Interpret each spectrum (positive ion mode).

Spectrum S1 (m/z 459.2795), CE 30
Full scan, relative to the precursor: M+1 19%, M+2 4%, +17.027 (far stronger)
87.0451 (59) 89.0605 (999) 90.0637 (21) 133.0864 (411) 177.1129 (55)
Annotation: Main product ions: 177.1129 C8H17O4+, 133.0864 C6H13O3+, 89.0605 C4H9O2+, 87.0451 C4H7O2+. C20H42O11, seen as [M+H]+; assigned to decaethylene glycol, OCCOCCOCCOCCOCCOCCOCCOCCOCCOCCO. Class: Organooxygen compounds. Confidence 0.92. Retention 497 s.
Structure candidates for C20H42O11 [M+H]+, most likely first: decaethylene glycol, OCCOCCOCCOCCOCCOCCOCCOCCOCCOCCO (0.92); other (0.08)

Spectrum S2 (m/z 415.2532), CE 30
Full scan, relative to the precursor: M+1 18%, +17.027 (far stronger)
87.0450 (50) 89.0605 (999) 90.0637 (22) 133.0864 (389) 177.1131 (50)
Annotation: Fragment formulas: 177.1131 C8H17O4+, 133.0864 C6H13O3+, 89.0605 C4H9O2+, 87.0450 C4H7O2+. Tentative: Nonaethylene glycol (C18H38O10, [M+H]+), OCCOCCOCCOCCOCCOCCOCCOCCOCCO, or a close isomer. Compound class: Organooxygen compounds. Retention 473 s.

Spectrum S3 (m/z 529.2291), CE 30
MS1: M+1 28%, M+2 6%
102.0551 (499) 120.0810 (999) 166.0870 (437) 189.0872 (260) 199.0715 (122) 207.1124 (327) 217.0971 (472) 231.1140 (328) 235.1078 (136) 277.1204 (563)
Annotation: Assigned ions: 231.1140 C13H15N2O2+, 217.0971 C12H13N2O2+, 189.0872 C7H13N2O4+, 166.0870 C9H12NO2+, 120.0810 C8H10N+, 102.0551 C4H8NO2+. C26H33N4O8+; most likely C26H32N4O8 as [M+H]+. No structure assigned. Class: Polypeptides. Confidence 0.96. Retention 497 s.
Structure candidates for C26H32N4O8 [M+H]+, most likely first: NC(Cc1ccccc1)C(=O)NC(CO)C(=O)NC(CCC(=O)O)C(=O)NC(Cc1ccccc1)C(=O)O (in silico) (0.07); NC(CCC(=O)O)C(=O)NC(Cc1ccccc1)C(=O)NC(CO)C(=O)NC(Cc1ccccc1)C(=O)O (in silico) (0.04); NC(Cc1ccccc1)C(=O)NC(CCC(=O)O)C(=O)NC(CO)C(=O)NC(Cc1ccccc1)C(=O)O (in silico) (0.03); other (0.86)

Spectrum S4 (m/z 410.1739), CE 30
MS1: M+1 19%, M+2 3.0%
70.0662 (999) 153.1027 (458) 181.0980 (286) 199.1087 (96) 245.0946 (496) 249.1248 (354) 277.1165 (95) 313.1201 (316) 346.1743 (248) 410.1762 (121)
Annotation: Assigned ions: 249.1248 C13H17N2O3+, 153.1027 C8H13N2O+, 70.0662 C4H8N+. C19H28N3O5S+; most likely C19H27N3O5S as [M+H]+. No structure assigned. Class: Polypeptides. Confidence 0.99. Retention 486 s.
Structure candidates for C19H27N3O5S [M+H]+, most likely first: CS(=O)CCC(NC(=O)C1CCCN1)C(=O)NC(Cc1ccccc1)C(=O)O (in silico) (0.22); other (0.78)

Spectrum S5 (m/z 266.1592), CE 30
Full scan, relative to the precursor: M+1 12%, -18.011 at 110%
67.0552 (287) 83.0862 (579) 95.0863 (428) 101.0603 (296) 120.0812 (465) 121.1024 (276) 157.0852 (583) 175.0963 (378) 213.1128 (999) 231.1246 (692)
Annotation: Fragments: 213.1128 C11H17O4+, 175.0963 C8H15O4+, 101.0603 C5H9O2+, 95.0863 C7H11+, 83.0862 C6H11+, 67.0552 C5H7+. The ion is C11H24NO6+. Class: Hydroxy acids and derivatives. Confidence 1.00. Retention 485 s.

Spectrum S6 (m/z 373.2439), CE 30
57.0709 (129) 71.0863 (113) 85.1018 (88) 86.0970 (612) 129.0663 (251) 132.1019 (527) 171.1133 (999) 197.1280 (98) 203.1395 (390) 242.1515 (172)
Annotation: Fragments: 171.1133 C8H15N2O2+, 132.1019 C6H14NO2+, 86.0970 C5H12N+. C17H33N4O5+; most likely C17H32N4O5 as [M+H]+. No structure assigned. Class: Polypeptides. Confidence 0.98. Retention 476 s.

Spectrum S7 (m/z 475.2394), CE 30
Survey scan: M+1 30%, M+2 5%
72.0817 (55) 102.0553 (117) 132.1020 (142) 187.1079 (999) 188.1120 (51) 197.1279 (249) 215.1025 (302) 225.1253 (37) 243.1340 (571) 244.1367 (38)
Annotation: Assigned ions: 243.1340 C11H19N2O4+, 215.1025 C9H15N2O4+, 187.1079 C8H15N2O3+. The ion is C20H35N4O9+. Class: Polypeptides. Confidence 0.98. Retention 492 s.

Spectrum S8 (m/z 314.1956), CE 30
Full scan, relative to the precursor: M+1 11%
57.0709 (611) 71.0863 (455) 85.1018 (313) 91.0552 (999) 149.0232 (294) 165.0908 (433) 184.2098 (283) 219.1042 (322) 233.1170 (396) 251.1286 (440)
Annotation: Peaks explained: 251.1286 C14H19O4+, 91.0552 C7H7+, 71.0863 C5H11+, 57.0709 C4H9+. The ion is C16H28NO5+. Confidence 0.98. Retention 475 s.

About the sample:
Organism or sample type: Homo sapiens
MS platform: Agilent 6545 QTOF
Preparation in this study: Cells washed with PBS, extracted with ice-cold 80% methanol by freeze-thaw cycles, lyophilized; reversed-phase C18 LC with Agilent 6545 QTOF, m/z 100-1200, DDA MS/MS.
Strain: MDA-MB-231
Material: breast cancer cells
Genotype: control (empty vector)
Extract: 80% methanol
Sample: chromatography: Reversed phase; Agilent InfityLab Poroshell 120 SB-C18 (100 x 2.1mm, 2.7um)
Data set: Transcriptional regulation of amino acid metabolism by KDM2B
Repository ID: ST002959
